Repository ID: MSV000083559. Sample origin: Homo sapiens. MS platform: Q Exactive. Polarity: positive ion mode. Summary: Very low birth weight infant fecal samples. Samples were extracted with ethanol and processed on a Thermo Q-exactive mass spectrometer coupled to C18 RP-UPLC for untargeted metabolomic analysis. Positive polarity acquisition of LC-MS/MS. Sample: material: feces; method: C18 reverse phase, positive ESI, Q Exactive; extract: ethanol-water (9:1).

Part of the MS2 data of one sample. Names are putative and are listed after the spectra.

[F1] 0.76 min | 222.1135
58.0656[6] (C3H8N+), 73.0287[12] (C3H5O2+), 89.0598[8], 119.0493[7] (C8H7O+), 119.0729[4], 131.0020[5], 141.0909[7] (C8H13O2+ (C4H3NO lost)), 149.0121[12], 158.0965[16] (C11H12N+ (CH2O2 + H2O lost)), 159.1010[5], 176.1071[100] (C11H14NO+ (CH2O2 lost)), 177.1106[15], 178.1229[6] (C11H16NO+ (CO2 lost)), 222.1127[22] (precursor)
[F2] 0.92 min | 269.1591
57.0340[11] (C3H5O+), 87.0442[23] (C4H7O2+), 89.0598[100] (C4H9O2+), 101.0598[11] (C5H9O2+), 103.0390[54] (C4H7O3+), 119.0703[8] (C5H11O3+), 131.0016[13], 131.0703[8] (C6H11O3+), 133.0860[49], 149.0122[27], 177.0072[50], 195.0176[9], 235.1178[49] (C10H19O6+ (CH6O lost)), 269.1596[10] (precursor)
[F3] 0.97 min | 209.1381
59.0496[59] (C3H7O+), 87.0442[17] (C4H7O2+), 89.0598[100] (C4H9O2+), 103.0754[37] (C5H11O2+), 107.0703[7] (C4H11O3+), 123.0234[5], 131.0703[5] (C6H11O3+ (C3H10O2 lost)), 133.0860[38], 135.0231[12], 147.1015[7] (C7H15O3+ (C2H6O2 lost)), 163.0183[5], 173.0389[5], 191.1277[6] (C9H19O4+ (H2O lost)), 209.1382[15] (precursor)
[F4] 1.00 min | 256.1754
89.0597[100] (C4H9O2+ (*CCOCCO)), 90.0628[4], 133.0858[59], 134.0892[4], 151.0965[5] (C6H15O4+ (*OCCOCCOCCO)), 177.1121[8], 195.1226[4], 239.1489[52] (C10H23O6+ (NH3 lost)), 240.1524[8]
[F5] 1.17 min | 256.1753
89.0598[100] (C4H9O2+ (*CCOCCO)), 90.0631[5], 133.0859[58], 134.0893[4], 151.0966[5] (C6H15O4+ (*OCCOCCOCCO)), 177.1122[8], 195.1227[3], 239.1490[53] (C10H23O6+ (NH3 lost)), 240.1523[7]
[F6] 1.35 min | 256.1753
89.0598[100] (C4H9O2+ (*CCOCCO)), 90.0631[5], 133.0860[61], 134.0893[4], 151.0966[6] (C6H15O4+ (*OCCOCCOCCO)), 177.1122[8], 195.1227[4], 239.1490[62] (C10H23O6+ (NH3 lost)), 240.1524[9]
[F7] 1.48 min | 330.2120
57.0340[10] (C3H5O+), 75.0444[6] (C3H7O2+), 87.0442[8] (C4H7O2+), 89.0598[100] (C4H9O2+), 101.0598[14] (C5H9O2+), 119.0704[9] (C5H11O3+), 133.0860[67], 134.0893[5], 145.0860[8] (C7H13O3+), 151.0963[6] (C6H15O4+), 163.0965[7] (C7H15O4+), 177.1122[11], 313.1851[54] (C13H29O8+ (NH3 lost)), 314.1884[9]
[F8] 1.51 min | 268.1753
57.0340[11] (C3H5O+), 59.0496[3], 87.0441[4] (C4H7O2+), 89.0598[48] (C4H9O2+), 99.0805[9] (C6H11O+), 101.0598[28] (C5H9O2+), 133.0859[13], 145.0860[100] (C7H13O3+), 146.0892[9], 149.0123[4], 151.0966[5] (C6H15O4+), 177.0071[9], 251.1490[38] (C11H23O6+ (NH3 lost)), 252.1523[6]

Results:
F1 (222.1135): C12H16NO3+; most likely C12H15NO3 as [M+H]+. No structure assigned. Confidence 0.90.
F2 (269.1591): C11H25O7+; most likely C11H24O7 as [M+H]+. No structure assigned. Confidence 0.97.
Structure candidates for C11H24O7 [M+H]+, most likely first: OCCOCCOCCOCCOCC(O)CO, p=10%; OCCOCCOCCOCC(O)COCCO (in silico), p=3%; other, p=87%
F3 (209.1381): C9H21O5+; most likely C9H20O5 as [M+H]+. No structure assigned. Likely class: Organooxygen compounds. Confidence 0.95.
Structure candidates for C9H20O5 [M+H]+, most likely first: 2-[2-[2-(2-hydroxyethoxy)ethoxy]ethoxy]propan-1-ol, CC(CO)OCCOCCOCCO (in silico), p=16%; COCCOCCOCCOCCO, p=6%; other, p=78%
F4 (256.1754): pentaethylene glycol, OCCOCCOCCOCCOCCO; C10H22O6, [M+NH4]+. No standard was run. Likely class: Organooxygen compounds.
Structure candidates for C10H22O6 [M+NH4]+, most likely first: pentaethylene glycol, OCCOCCOCCOCCOCCO, p=91%; other, p=9%
F5 (256.1753): pentaethylene glycol, OCCOCCOCCOCCOCCO; C10H22O6, [M+NH4]+. No standard was run. Likely class: Organooxygen compounds.
Structure candidates for C10H22O6 [M+NH4]+, most likely first: pentaethylene glycol, OCCOCCOCCOCCOCCO, p=91%; other, p=9%
F6 (256.1753): pentaethylene glycol, OCCOCCOCCOCCOCCO; C10H22O6, [M+NH4]+. No standard was run. Likely class: Organooxygen compounds.
Structure candidates for C10H22O6 [M+NH4]+, most likely first: pentaethylene glycol, OCCOCCOCCOCCOCCO, p=91%; other, p=9%
F7 (330.2120): C13H32NO8+; most likely C13H28O8 as [M+NH4]+. No structure assigned. Likely class: Glycerolipids.
Structure candidates for C13H28O8 [M+NH4]+, most likely first: OCCOCCOCCOCC(O)COCCOCCO (in silico), p=7%; OCCOCCOCCOCCOCC(O)COCCO (in silico), p=4%; pentaerythritol ethoxylate (3/4 EO/OH), OCCOCC(COCCO)(COCCO)COCCO, p=3%; other, p=86%
F8 (268.1753): C11H26NO6+; most likely C11H22O6 as [M+NH4]+. No structure assigned.
Structure candidates for C11H22O6 [M+NH4]+, most likely first: 3-[2-[2-[2-(2-hydroxyethoxy)ethoxy]ethoxy]ethoxy]propanal, O=CCCOCCOCCOCCOCCO, p=18%; OCCOCCOCCOCC1COCCO1 (in silico), p=8%; 1,4,7,10,13-pentaoxacyclopentadec-2-ylmethanol, OCC1COCCOCCOCCOCCO1, p=4%; 1,4,7,10,13-pentaoxacyclohexadecan-15-ol, OC1COCCOCCOCCOCCOC1, p=4%; other, p=66%
